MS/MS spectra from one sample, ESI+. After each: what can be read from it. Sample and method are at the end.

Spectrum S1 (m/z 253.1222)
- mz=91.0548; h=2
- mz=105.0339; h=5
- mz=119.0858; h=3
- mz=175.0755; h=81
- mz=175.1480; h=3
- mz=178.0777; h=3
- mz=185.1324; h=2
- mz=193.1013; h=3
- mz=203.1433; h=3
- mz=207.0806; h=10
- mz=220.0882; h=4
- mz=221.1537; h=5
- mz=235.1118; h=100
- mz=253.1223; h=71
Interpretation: Likely formula C17H16O2 ([M+H]+, ion C17H17O2+). Confidence 0.98. tR 9.8 min.
Fragment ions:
  253.1223 C17H17O2+ (precursor)
  235.1118 C17H15O+ (loss of H2O)
  207.0806 C15H11O+ (loss of C2H6O)
  175.0755 C11H11O2+ (loss of C6H6)
  105.0339 C7H5O+ (loss of C10H12O)

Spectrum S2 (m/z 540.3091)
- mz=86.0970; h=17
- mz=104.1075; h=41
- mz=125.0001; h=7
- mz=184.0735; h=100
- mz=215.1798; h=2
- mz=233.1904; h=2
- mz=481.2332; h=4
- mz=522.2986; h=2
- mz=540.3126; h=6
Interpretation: [M+H]+ of LPC 20:6, C28H46NO7P (rule-based lipid annotation). The chain is known only by its carbons and double bonds. tR 9.8 min.
Fragment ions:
  540.3126 C28H47NO7P+ (precursor)
  184.0735 C5H15NO4P+
  125.0001 C2H6O4P+
  104.1075 C5H14NO+
  86.0970 C5H12N+

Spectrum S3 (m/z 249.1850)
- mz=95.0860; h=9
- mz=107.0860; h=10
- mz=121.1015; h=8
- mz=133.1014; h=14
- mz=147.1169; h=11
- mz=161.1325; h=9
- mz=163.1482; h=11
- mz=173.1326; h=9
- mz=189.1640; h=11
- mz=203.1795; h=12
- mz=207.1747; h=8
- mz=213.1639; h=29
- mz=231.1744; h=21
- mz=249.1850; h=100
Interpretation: Ion formula C16H25O2+; adduct and structure open. Confidence 1.00. tR 9.9 min.
Fragment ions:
  249.1850 C16H25O2+ (precursor)
  231.1744 C16H23O+ (loss of H2O)
  213.1639 C16H21+ (loss of 2 H2O)
  207.1747 C14H23O+ (loss of C2H2O)
  203.1795 C15H23+ (loss of CH2O2)
  189.1640 C14H21+ (loss of C2H4O2)
  173.1326 C13H17+ (loss of C3H8O2)
  163.1482 C12H19+ (loss of C4H6O2)
  161.1325 C12H17+ (loss of C4H8O2)
  147.1169 C11H15+ (loss of C5H10O2)
  133.1014 C10H13+ (loss of C6H12O2)
  121.1015 C9H13+ (loss of C7H12O2)
  107.0860 C8H11+ (loss of C8H14O2)
  95.0860 C7H11+ (loss of C9H14O2)

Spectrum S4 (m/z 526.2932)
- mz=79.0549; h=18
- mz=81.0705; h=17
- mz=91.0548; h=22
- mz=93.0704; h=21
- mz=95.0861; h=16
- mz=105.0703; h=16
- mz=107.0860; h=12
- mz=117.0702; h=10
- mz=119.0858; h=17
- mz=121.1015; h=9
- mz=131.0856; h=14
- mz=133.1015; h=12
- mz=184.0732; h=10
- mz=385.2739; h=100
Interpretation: Ion formula C27H45NO7P+; adduct and structure open. Likely class: Glycerophospholipids. Confidence 1.00. tR 9.9 min.
Fragment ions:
  385.2739 C25H37O3+ (loss of C2H8NO4P)
  184.0732 C5H15NO4P+
  133.1015 C10H13+
  131.0856 C10H11+
  121.1015 C9H13+
  119.0858 C9H11+
  117.0702 C9H9+
  107.0860 C8H11+
  105.0703 C8H9+
  95.0861 C7H11+
  93.0704 C7H9+
  91.0548 C7H7+
  81.0705 C6H9+
  79.0549 C6H7+

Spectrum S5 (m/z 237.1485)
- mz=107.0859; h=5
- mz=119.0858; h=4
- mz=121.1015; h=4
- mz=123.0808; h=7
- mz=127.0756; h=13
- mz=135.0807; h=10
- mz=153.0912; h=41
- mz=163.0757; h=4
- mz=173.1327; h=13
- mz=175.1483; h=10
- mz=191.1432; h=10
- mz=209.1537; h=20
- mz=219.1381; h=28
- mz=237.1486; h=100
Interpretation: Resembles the [M+H]+ spectrum of Terrecyclic Acid (C=C1C(=O)CC2C3CCC(C(=O)O)C12CC3(C)C, m/z 249.1485); the precursor differs by -C. Formula C14H20O3, [M+H]+. The link is tentative. tR 9.9 min.
Fragment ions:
  237.1486 C14H21O3+ (precursor)
  219.1381 C14H19O2+ (loss of H2O)
  209.1537 C13H21O2+ (loss of CO)
  191.1432 C13H19O+ (loss of CH2O2)
  175.1483 C13H19+ (loss of CH2O3)
  173.1327 C13H17+ (loss of CH2O2 + H2O)
  163.0757 C10H11O2+ (loss of C4H10O)
  153.0912 C9H13O2+ (loss of C5H8O)
  135.0807 C9H11O+ (loss of C5H10O2)
  123.0808 C8H11O+ (loss of C6H10O2)
  121.1015 C9H13+ (loss of C5H8O3)
  119.0858 C9H11+ (loss of C5H10O3)
  107.0859 C8H11+ (loss of C6H10O3)

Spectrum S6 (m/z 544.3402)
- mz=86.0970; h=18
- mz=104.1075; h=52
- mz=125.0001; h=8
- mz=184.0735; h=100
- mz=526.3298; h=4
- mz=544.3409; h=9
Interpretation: Fragments are those of a lysophosphatidylcholine. Mass fits LPC 20:4, C28H50NO7P, as [M+H]+. Double-bond position and branching are not determined. tR 10.0 min.
Fragment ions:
  544.3409 C28H51NO7P+ (precursor)
  526.3298 C28H49NO6P+ (loss of H2O)
  184.0735 C5H15NO4P+
  125.0001 C2H6O4P+
  104.1075 C5H14NO+
  86.0970 C5H12N+

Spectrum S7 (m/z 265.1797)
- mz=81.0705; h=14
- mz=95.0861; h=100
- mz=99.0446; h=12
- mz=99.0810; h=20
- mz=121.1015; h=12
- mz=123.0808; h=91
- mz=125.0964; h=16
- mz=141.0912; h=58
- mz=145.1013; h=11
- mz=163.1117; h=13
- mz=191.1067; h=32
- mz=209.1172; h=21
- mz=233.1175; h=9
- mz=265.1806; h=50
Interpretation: Ion formula C16H25O3+; adduct and structure open. Confidence 1.00. tR 10.0 min.
Fragment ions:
  265.1806 C16H25O3+ (precursor)
  209.1172 C12H17O3+ (loss of C4H8)
  191.1067 C12H15O2+ (loss of C4H10O)
  163.1117 C11H15O+ (loss of C5H10O2)
  145.1013 C11H13+ (loss of C5H12O3)
  141.0912 C8H13O2+ (loss of C8H12O)
  125.0964 C8H13O+ (loss of C8H12O2)
  123.0808 C8H11O+ (loss of C8H14O2)
  121.1015 C9H13+ (loss of C7H12O3)
  99.0810 C6H11O+ (loss of C10H14O2)
  99.0446 C5H7O2+ (loss of C11H18O)
  95.0861 C7H11+ (loss of C9H14O3)
  81.0705 C6H9+ (loss of C10H16O3)

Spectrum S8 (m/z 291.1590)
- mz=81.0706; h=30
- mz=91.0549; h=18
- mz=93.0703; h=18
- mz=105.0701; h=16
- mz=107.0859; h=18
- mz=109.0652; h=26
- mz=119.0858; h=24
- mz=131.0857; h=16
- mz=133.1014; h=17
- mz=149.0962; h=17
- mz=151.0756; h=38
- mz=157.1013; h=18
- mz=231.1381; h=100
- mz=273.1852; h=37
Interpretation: Ion formula C17H23O4+; adduct and structure open. Confidence 0.99. tR 10.0 min.
Fragment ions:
  231.1381 C15H19O2+ (loss of C2H4O2)
  157.1013 C12H13+ (loss of C5H10O4)
  151.0756 C9H11O2+ (loss of C8H12O2)
  149.0962 C10H13O+ (loss of C7H10O3)
  133.1014 C10H13+ (loss of C7H10O4)
  131.0857 C10H11+ (loss of C7H12O4)
  119.0858 C9H11+ (loss of C8H12O4)
  109.0652 C7H9O+ (loss of C10H14O3)
  107.0859 C8H11+ (loss of C9H12O4)
  105.0701 C8H9+ (loss of C9H14O4)
  93.0703 C7H9+ (loss of C10H14O4)
  91.0549 C7H7+
  81.0706 C6H9+

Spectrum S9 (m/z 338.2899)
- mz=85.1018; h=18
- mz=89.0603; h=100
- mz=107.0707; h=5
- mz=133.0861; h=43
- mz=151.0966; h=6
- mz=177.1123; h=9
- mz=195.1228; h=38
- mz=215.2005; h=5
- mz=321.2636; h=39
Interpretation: Likely formula C17H36O5 ([M+NH4]+, ion C17H40NO5+). Likely class: Organooxygen compounds. Confidence 1.00. tR 10.0 min.
Structure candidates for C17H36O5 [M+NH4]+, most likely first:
  2-[2-[2-(2-nonoxyethoxy)ethoxy]ethoxy]ethanol, CCCCCCCCCOCCOCCOCCOCCO, p=0.34
  2-[2-[2-[2-(7-methyloctoxy)ethoxy]ethoxy]ethoxy]ethanol, CC(C)CCCCCCOCCOCCOCCOCCO, p=0.06
  other, p=0.60
Fragment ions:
  195.1228 C8H19O5+ (loss of C9H21N)
  151.0966 C6H15O4+ (loss of C11H25NO)
  107.0707 C4H11O3+
  85.1018 C6H13+

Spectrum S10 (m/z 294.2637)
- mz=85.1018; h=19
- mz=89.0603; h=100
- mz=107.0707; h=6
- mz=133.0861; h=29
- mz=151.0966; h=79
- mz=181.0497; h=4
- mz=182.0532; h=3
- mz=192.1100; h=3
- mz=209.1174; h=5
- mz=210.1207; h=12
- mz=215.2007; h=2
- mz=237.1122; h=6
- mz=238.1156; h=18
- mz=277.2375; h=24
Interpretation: Likely formula C15H32O4 ([M+NH4]+, ion C15H36NO4+). Likely class: Organooxygen compounds. Confidence 0.98. tR 10.0 min.
Structure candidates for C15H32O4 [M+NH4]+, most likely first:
  2-[2-(2-nonoxyethoxy)ethoxy]ethanol, CCCCCCCCCOCCOCCOCCO, p=0.45
  2-[2-[2-(7-methyloctoxy)ethoxy]ethoxy]ethanol, CC(C)CCCCCCOCCOCCOCCO, p=0.04
  other, p=0.51
Fragment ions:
  277.2375 C15H33O4+ (loss of NH3)
  151.0966 C6H15O4+ (loss of C9H21N)
  107.0707 C4H11O3+ (loss of C11H25NO)
  85.1018 C6H13+

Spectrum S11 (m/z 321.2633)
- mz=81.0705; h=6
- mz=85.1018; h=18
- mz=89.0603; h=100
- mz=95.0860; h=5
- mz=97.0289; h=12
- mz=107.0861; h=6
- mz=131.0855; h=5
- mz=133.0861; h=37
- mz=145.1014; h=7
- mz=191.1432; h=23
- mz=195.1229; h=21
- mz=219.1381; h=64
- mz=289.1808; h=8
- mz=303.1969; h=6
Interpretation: Likely formula C17H36O5 ([M+H]+, ion C17H37O5+). Likely class: Organooxygen compounds. Confidence 0.96. tR 10.0 min.
Structure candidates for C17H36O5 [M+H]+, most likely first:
  2-[2-[2-(2-nonoxyethoxy)ethoxy]ethoxy]ethanol, CCCCCCCCCOCCOCCOCCOCCO, p=0.19
  other, p=0.81
Fragment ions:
  195.1229 C8H19O5+ (loss of C9H18)
  145.1014 C11H13+ (loss of C6H24O5)
  131.0855 C10H11+ (loss of C7H26O5)
  107.0861 C8H11+
  97.0289 C5H5O2+
  95.0860 C7H11+
  85.1018 C6H13+
  81.0705 C6H9+

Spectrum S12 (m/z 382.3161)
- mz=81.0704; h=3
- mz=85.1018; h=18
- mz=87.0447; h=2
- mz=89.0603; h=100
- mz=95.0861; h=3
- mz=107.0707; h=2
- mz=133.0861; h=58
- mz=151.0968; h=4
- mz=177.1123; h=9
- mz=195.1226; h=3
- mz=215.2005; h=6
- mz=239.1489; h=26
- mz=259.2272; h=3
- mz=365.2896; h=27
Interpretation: Likely formula C19H40O6 ([M+NH4]+, ion C19H44NO6+). Likely class: Organooxygen compounds. Confidence 0.99. tR 10.0 min.
Structure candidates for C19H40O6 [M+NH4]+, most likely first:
  3,6,9,12,15-Pentaoxatetracosan-1-ol, CCCCCCCCCOCCOCCOCCOCCOCCO, p=0.30
  CC(C)CCCCCCOCCOCCOCCOCCOCCO, p=0.05
  CCCCCC(C)CCOCCOCCOCCOCCOCCO, p=0.03
  other, p=0.62
Fragment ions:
  239.1489 C10H23O6+ (loss of C9H21N)
  177.1123 C8H17O4+
  133.0861 C6H13O3+
  89.0603 C4H9O2+
  85.1018 C6H13+

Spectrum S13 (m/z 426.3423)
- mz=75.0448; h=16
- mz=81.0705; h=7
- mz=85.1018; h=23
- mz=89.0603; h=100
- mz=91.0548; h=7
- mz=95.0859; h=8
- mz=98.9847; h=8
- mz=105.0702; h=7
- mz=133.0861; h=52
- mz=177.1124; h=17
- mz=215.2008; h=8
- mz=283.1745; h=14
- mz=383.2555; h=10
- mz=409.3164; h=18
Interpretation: Likely formula C21H44O7 ([M+NH4]+, ion C21H48NO7+). Likely class: Organooxygen compounds. Confidence 0.95. tR 10.0 min.
Structure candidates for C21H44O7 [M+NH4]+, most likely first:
  CCCCCCCCCOCCOCCOCCOCCOCCOCCO, p=0.49
  other, p=0.51
Fragment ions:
  409.3164 C21H45O7+ (loss of NH3)
  215.2008 C13H27O2+
  177.1124 C8H17O4+
  133.0861 C6H13O3+
  105.0702 C8H9+
  95.0859 C7H11+
  91.0548 C7H7+
  89.0603 C4H9O2+
  85.1018 C6H13+
  81.0705 C6H9+
  75.0448 C3H7O2+

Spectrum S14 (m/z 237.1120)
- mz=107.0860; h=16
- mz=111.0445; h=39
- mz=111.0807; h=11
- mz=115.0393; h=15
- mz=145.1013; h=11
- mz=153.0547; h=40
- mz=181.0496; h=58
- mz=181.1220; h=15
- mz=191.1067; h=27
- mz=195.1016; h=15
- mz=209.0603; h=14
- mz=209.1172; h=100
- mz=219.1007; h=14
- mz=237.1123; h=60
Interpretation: Ion formula C13H17O4+; adduct and structure open. Confidence 0.99. tR 10.0 min.
Structure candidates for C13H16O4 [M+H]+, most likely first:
  CC1(C)CC(=O)C2=C(C1)OC1OC(=O)CC21C, p=0.06
  CC1(C)CC(=O)C2=C(C1)OC1(CCC(=O)O1)C2, p=0.06
  other, p=0.88
Fragment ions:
  237.1123 C13H17O4+ (precursor)
  209.1172 C12H17O3+ (loss of CO)
  195.1016 C11H15O3+ (loss of C2H2O)
  191.1067 C12H15O2+ (loss of CH2O2)
  181.1220 C11H17O2+ (loss of C2O2)
  181.0496 C9H9O4+ (loss of C4H8)
  153.0547 C8H9O3+ (loss of C5H8O)
  145.1013 C11H13+ (loss of C2H4O4)
  115.0393 C5H7O3+ (loss of C8H10O)
  111.0807 C7H11O+ (loss of C6H6O3)
  111.0445 C6H7O2+ (loss of C7H10O2)
  107.0860 C8H11+ (loss of C5H6O4)

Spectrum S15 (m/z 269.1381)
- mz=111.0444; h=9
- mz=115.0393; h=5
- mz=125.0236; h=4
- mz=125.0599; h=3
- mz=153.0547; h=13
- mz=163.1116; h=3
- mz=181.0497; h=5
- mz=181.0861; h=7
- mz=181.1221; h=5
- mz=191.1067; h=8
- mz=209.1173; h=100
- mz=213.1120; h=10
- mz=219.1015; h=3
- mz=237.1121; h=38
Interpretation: Likely formula C14H20O5 ([M+H]+, ion C14H21O5+). Confidence 0.99. tR 10.1 min.
Structure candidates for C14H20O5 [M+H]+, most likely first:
  methyl 5-(4,4-dimethyl-2,6-dioxocyclohexyl)-5-oxopentanoate, COC(=O)CCCC(=O)C1C(=O)CC(C)(C)CC1=O, p=0.18
  COC(=O)CC1CCOC(=O)C12CC(C)(C)CC2=O, p=0.12
  COC(=O)CCC(O)=C1C(=O)CC(C)(C)C(C)C1=O (in silico), p=0.04
  other, p=0.66
Fragment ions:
  237.1121 C13H17O4+ (loss of CH4O)
  213.1120 C11H17O4+ (loss of C3H4O)
  209.1173 C12H17O3+ (loss of C2H4O2)
  191.1067 C12H15O2+ (loss of C2H6O3)
  181.1221 C11H17O2+ (loss of C3H4O3)
  181.0861 C10H13O3+ (loss of C4H8O2)
  181.0497 C9H9O4+ (loss of C5H12O)
  153.0547 C8H9O3+ (loss of C6H12O2)
  115.0393 C5H7O3+ (loss of C9H14O2)
  111.0444 C6H7O2+ (loss of C8H14O3)

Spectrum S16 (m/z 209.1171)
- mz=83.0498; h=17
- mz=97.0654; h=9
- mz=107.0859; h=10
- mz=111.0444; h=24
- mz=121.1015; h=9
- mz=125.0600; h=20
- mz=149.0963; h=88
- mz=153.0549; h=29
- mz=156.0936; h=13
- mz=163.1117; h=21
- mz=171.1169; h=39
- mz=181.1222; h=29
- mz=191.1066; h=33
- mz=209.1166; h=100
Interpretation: Ion formula C12H17O3+; adduct and structure open. Confidence 1.00. tR 10.1 min.
Fragment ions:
  209.1166 C12H17O3+ (precursor)
  191.1066 C12H15O2+ (loss of H2O)
  181.1222 C11H17O2+ (loss of CO)
  163.1117 C11H15O+ (loss of CH2O2)
  156.0936 C12H12+•
  153.0549 C8H9O3+ (loss of C4H8)
  149.0963 C10H13O+ (loss of C2H4O2)
  125.0600 C7H9O2+ (loss of C5H8O)
  121.1015 C9H13+ (loss of C3H4O3)
  111.0444 C6H7O2+ (loss of C6H10O)
  107.0859 C8H11+ (loss of C4H6O3)
  97.0654 C6H9O+ (loss of C6H8O2)
  83.0498 C5H7O+ (loss of C7H10O2)

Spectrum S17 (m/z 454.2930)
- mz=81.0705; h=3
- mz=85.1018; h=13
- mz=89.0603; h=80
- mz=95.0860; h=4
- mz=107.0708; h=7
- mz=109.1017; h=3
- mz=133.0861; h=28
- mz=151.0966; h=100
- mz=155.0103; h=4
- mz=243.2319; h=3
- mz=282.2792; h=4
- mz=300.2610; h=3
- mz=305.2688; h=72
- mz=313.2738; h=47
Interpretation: LPE 16:0, C21H44NO7P, [M+H]+; lysophosphatidylethanolamine by its class-specific fragments. tR 10.2 min.
Fragment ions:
  305.2688 C17H37O4+ (loss of C4H8NO3P)
  282.2792 C18H36NO+ (loss of C3H9O6P)
  151.0966 C6H15O4+
  133.0861 C6H13O3+
  107.0708 C4H11O3+
  95.0860 C7H11+
  89.0603 C4H9O2+
  85.1018 C6H13+

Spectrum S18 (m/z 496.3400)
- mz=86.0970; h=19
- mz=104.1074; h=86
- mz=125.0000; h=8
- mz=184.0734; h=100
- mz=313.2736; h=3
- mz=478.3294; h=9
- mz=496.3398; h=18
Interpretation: Level 3: LPC 16:0 | C24H50NO7P | [M+H]+. tR 10.2 min.
Fragment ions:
  496.3398 C24H51NO7P+ (precursor)
  478.3294 C24H49NO6P+ (loss of H2O)
  184.0734 C5H15NO4P+
  125.0000 C2H6O4P+
  104.1074 C5H14NO+
  86.0970 C5H12N+

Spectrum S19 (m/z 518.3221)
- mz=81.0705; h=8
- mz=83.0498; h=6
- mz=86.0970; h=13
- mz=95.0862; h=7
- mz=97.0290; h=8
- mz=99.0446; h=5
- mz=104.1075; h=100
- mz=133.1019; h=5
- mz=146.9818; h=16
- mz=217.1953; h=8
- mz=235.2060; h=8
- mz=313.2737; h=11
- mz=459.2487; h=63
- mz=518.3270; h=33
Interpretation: [M+Na]+ of C24H50NO7P. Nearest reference: LPC 16:0; the fit is partial. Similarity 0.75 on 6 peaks. tR 10.2 min.
Fragment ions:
  518.3270 C24H50NNaO7P+ (precursor)
  459.2487 C21H41NaO7P+ (loss of C3H9N)
  146.9818 C2H5NaO4P+
  104.1075 C5H14NO+
  95.0862 C7H11+
  86.0970 C5H12N+
  81.0705 C6H9+

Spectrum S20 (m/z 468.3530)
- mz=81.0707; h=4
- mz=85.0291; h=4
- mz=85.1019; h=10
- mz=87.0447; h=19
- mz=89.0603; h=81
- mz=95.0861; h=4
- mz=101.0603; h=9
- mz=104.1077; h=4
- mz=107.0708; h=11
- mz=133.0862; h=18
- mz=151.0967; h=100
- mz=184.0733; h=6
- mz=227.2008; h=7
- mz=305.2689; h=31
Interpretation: Likely formula C23H46O8 ([M+NH4]+, ion C23H50NO8+). Likely class: Organooxygen compounds. Confidence 0.95. tR 10.3 min.
Fragment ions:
  305.2689 C17H37O4+ (loss of C6H13NO4)
  227.2008 C14H27O2+
  151.0967 C6H15O4+
  133.0862 C6H13O3+
  107.0708 C4H11O3+
  101.0603 C5H9O2+
  89.0603 C4H9O2+
  87.0447 C4H7O2+
  85.1019 C6H13+

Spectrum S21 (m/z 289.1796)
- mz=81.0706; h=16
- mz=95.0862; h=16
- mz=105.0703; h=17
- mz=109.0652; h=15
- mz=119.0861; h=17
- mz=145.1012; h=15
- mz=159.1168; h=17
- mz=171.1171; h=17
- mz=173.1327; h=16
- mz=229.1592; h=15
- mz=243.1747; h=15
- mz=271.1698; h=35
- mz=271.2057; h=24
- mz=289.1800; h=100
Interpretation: Ion formula C18H25O3+; adduct and structure open. Confidence 0.97. tR 10.3 min.
Fragment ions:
  289.1800 C18H25O3+ (precursor)
  271.1698 C18H23O2+ (loss of H2O)
  243.1747 C17H23O+ (loss of CH2O2)
  229.1592 C16H21O+ (loss of C2H4O2)
  173.1327 C13H17+ (loss of C5H8O3)
  171.1171 C13H15+ (loss of C5H10O3)
  159.1168 C12H15+ (loss of C6H10O3)
  145.1012 C11H13+ (loss of C7H12O3)
  119.0861 C9H11+ (loss of C9H14O3)
  109.0652 C7H9O+ (loss of C11H16O2)
  105.0703 C8H9+ (loss of C10H16O3)
  95.0862 C7H11+ (loss of C11H14O3)
  81.0706 C6H9+

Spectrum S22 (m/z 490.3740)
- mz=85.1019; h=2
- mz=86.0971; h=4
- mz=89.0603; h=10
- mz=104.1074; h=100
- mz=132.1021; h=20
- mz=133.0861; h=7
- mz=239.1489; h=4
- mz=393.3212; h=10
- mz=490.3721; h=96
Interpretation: No confident match or formula. tR 10.3 min.

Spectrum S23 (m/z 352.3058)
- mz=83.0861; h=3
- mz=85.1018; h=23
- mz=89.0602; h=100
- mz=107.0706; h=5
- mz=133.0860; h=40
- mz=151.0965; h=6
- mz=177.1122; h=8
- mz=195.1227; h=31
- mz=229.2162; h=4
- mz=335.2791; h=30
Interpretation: Likely formula C18H38O5 ([M+NH4]+, ion C18H42NO5+). Likely class: Organooxygen compounds. Confidence 0.99. tR 10.3 min.
Structure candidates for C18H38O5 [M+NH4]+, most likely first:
  2-[2-[2-(2-decoxyethoxy)ethoxy]ethoxy]ethanol, CCCCCCCCCCOCCOCCOCCOCCO, p=0.37
  2-[2-[2-[2-(8-methylnonoxy)ethoxy]ethoxy]ethoxy]ethanol, CC(C)CCCCCCCOCCOCCOCCOCCO, p=0.05
  other, p=0.58
Fragment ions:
  195.1227 C8H19O5+ (loss of C10H23N)
  151.0965 C6H15O4+
  107.0706 C4H11O3+
  85.1018 C6H13+

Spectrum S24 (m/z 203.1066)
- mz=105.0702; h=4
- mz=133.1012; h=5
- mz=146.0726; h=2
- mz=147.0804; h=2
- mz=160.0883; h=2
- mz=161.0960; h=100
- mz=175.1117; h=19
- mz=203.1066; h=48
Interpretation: Ion formula C13H15O2+; adduct and structure open. Confidence 1.00. tR 10.3 min.
Fragment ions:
  203.1066 C13H15O2+ (precursor)
  175.1117 C12H15O+ (loss of CO)
  161.0960 C11H13O+ (loss of C2H2O)
  133.1012 C10H13+ (loss of C3H2O2)
  105.0702 C8H9+ (loss of C5H6O2)

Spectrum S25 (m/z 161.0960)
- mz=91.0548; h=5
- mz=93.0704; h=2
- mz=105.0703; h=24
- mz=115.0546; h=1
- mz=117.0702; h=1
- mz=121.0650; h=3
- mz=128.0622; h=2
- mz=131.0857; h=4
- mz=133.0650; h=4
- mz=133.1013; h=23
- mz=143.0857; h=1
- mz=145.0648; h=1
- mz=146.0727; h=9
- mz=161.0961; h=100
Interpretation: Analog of 4-Phenyl-3-buten-2-one (CC(=O)C=Cc1ccccc1); mass difference +14.0157, +CH2. So [M+H]+ of C11H12O. Probably one more CH2 (methylated form or homolog); the site is not known. The formula is firmer than the structure. Co-elutes with S24, which gives this ion as a fragment: possibly formed in the source. tR 10.3 min.
Fragment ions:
  161.0961 C11H13O+ (precursor)
  146.0727 C10H10O+•
  145.0648 C10H9O+ (loss of CH4)
  143.0857 C11H11+ (loss of H2O)
  133.1013 C10H13+ (loss of CO)
  131.0857 C10H11+ (loss of CH2O)
  121.0650 C8H9O+ (loss of C3H4)
  117.0702 C9H9+ (loss of C2H4O)
  115.0546 C9H7+ (loss of C2H6O)
  105.0703 C8H9+ (loss of C3H4O)
  93.0704 C7H9+ (loss of C4H4O)
  91.0548 C7H7+ (loss of C4H6O)

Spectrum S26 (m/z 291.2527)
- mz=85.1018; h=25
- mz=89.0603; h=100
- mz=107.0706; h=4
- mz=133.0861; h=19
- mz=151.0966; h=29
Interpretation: Likely formula C16H34O4 ([M+H]+, ion C16H35O4+). Likely class: Organooxygen compounds. Confidence 1.00. tR 10.3 min.
Structure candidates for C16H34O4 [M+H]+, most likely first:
  2-[2-(2-decoxyethoxy)ethoxy]ethanol, CCCCCCCCCCOCCOCCOCCO, p=0.30
  2-[2-[2-(8-methylnonoxy)ethoxy]ethoxy]ethanol, CC(C)CCCCCCCOCCOCCOCCO, p=0.16
  2-[2-[2-(7-methylnonoxy)ethoxy]ethoxy]ethanol, CCC(C)CCCCCCOCCOCCOCCO, p=0.06
  2-[2-[2-(3-methylnonoxy)ethoxy]ethoxy]ethanol, CCCCCCC(C)CCOCCOCCOCCO, p=0.06
  other, p=0.42
Fragment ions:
  151.0966 C6H15O4+ (loss of C10H20)
  107.0706 C4H11O3+ (loss of C12H24O)
  85.1018 C6H13+

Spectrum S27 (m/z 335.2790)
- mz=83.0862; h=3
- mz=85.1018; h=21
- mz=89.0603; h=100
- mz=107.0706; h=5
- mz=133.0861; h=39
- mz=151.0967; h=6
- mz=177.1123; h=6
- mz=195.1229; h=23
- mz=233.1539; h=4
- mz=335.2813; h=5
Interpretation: Ion formula C18H39O5+; adduct and structure open. Confidence 1.00. Possibly an in-source product of S23. tR 10.4 min.
Fragment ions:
  335.2813 C18H39O5+ (precursor)
  195.1229 C8H19O5+ (loss of C10H20)
  151.0967 C6H15O4+ (loss of C12H24O)
  107.0706 C4H11O3+
  85.1018 C6H13+

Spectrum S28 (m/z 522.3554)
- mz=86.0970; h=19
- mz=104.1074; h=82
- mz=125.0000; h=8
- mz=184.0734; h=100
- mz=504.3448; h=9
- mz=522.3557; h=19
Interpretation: lysophosphatidylcholine; LPC 18:1; C26H52NO7P; [M+H]+. tR 10.4 min.
Fragment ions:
  522.3557 C26H53NO7P+ (precursor)
  184.0734 C5H15NO4P+
  125.0000 C2H6O4P+
  104.1074 C5H14NO+
  86.0970 C5H12N+

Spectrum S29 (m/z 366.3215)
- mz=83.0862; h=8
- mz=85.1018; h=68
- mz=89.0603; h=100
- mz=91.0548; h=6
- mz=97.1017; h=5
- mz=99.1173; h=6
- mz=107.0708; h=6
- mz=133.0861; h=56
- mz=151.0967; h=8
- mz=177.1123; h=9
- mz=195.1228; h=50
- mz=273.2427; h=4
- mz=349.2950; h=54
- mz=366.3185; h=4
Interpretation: Likely formula C19H40O5 ([M+NH4]+, ion C19H44NO5+). Likely class: Organooxygen compounds. Confidence 0.99. tR 10.4 min.
Structure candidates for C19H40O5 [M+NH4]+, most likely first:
  2-[2-[2-(2-undecoxyethoxy)ethoxy]ethoxy]ethanol, CCCCCCCCCCCOCCOCCOCCOCCO, p=0.23
  other, p=0.77
Fragment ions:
  366.3185 C19H44NO5+ (precursor)
  349.2950 C19H41O5+ (loss of NH3)
  195.1228 C8H19O5+ (loss of C11H25N)
  151.0967 C6H15O4+
  107.0708 C4H11O3+
  99.1173 C7H15+
  97.1017 C7H13+
  91.0548 C7H7+
  85.1018 C6H13+
  83.0862 C6H11+

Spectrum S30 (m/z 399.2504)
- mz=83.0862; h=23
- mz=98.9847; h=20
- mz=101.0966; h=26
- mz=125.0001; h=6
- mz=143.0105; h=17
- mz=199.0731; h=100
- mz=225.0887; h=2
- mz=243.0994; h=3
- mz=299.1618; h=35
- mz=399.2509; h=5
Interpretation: Level 2: Tri(butoxyethyl)phosphate | C18H39O7P | [M+H]+ | C(COP(=O)(OCCOCCCC)OCCOCCCC)OCCCC. (Organic acids and derivatives > Organic phosphoric acids and derivatives). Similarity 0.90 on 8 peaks. tR 10.4 min.
Fragment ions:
  399.2509 C18H40O7P+ (precursor)
  299.1618 C12H28O6P+ from *OP(=O)(OCCOCCCC)OCCOCCCC
  243.0994 C8H20O6P+ (loss of C10H20O)
  225.0887 C8H18O5P+ (loss of C10H22O2)
  199.0731 C6H16O5P+
  143.0105 C2H8O5P+
  125.0001 C2H6O4P+
  101.0966 C6H13O+ from *CCOCCCC
  98.9847 H4O4P+
  83.0862 C6H11+

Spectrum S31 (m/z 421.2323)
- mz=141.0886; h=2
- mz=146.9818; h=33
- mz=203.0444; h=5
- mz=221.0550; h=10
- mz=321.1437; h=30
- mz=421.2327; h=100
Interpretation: Likely formula C18H39O7P ([M+Na]+, ion C18H39NaO7P+). Likely class: Organic phosphoric acids and derivatives. Confidence 1.00. tR 10.4 min.
Structure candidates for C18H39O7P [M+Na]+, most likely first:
  Tri(butoxyethyl)phosphate, CCCCOCCOP(=O)(OCCOCCCC)OCCOCCCC, p=0.17
  other, p=0.83
Fragment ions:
  421.2327 C18H39NaO7P+ (precursor)
  221.0550 C6H15NaO5P+
  203.0444 C6H13NaO4P+
  146.9818 C2H5NaO4P+
  141.0886 C6H14NaO2+

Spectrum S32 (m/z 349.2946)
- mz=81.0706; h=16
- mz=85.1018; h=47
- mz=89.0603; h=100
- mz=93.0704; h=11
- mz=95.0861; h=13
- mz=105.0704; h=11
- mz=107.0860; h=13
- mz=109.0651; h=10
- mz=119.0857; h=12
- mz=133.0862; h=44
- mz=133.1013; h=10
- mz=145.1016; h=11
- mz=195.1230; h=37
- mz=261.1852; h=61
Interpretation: Likely formula C19H40O5 ([M+H]+, ion C19H41O5+). Confidence 0.95. tR 10.4 min.
Structure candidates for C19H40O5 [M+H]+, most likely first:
  2-[2-[2-(2-undecoxyethoxy)ethoxy]ethoxy]ethanol, CCCCCCCCCCCOCCOCCOCCOCCO, p=0.18
  other, p=0.82
Fragment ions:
  195.1230 C8H19O5+ (loss of C11H22)
  145.1016 C11H13+
  133.1013 C10H13+
  119.0857 C9H11+
  109.0651 C7H9O+
  107.0860 C8H11+
  105.0704 C8H9+
  95.0861 C7H11+
  93.0704 C7H9+
  85.1018 C6H13+
  81.0706 C6H9+

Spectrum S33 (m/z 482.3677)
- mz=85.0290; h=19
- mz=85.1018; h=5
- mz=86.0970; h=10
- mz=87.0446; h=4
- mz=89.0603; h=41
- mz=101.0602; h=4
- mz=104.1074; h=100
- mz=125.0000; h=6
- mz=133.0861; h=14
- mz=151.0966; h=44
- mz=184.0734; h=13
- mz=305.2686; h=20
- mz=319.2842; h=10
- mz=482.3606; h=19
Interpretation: Ion formula C24H52NO8+; adduct and structure open. Confidence 0.91. tR 10.5 min.
Fragment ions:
  184.0734 C9H12O4+•
  151.0966 C6H15O4+
  133.0861 C6H13O3+
  89.0603 C4H9O2+
  87.0446 C4H7O2+
  85.1018 C6H13+
  85.0290 C4H5O2+

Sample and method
Source given for the study: environmental samples
Acquired on: Q Exactive
Preparation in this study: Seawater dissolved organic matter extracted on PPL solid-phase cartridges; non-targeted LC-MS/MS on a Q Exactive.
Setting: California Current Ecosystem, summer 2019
Extract: PPL solid-phase extraction
Material: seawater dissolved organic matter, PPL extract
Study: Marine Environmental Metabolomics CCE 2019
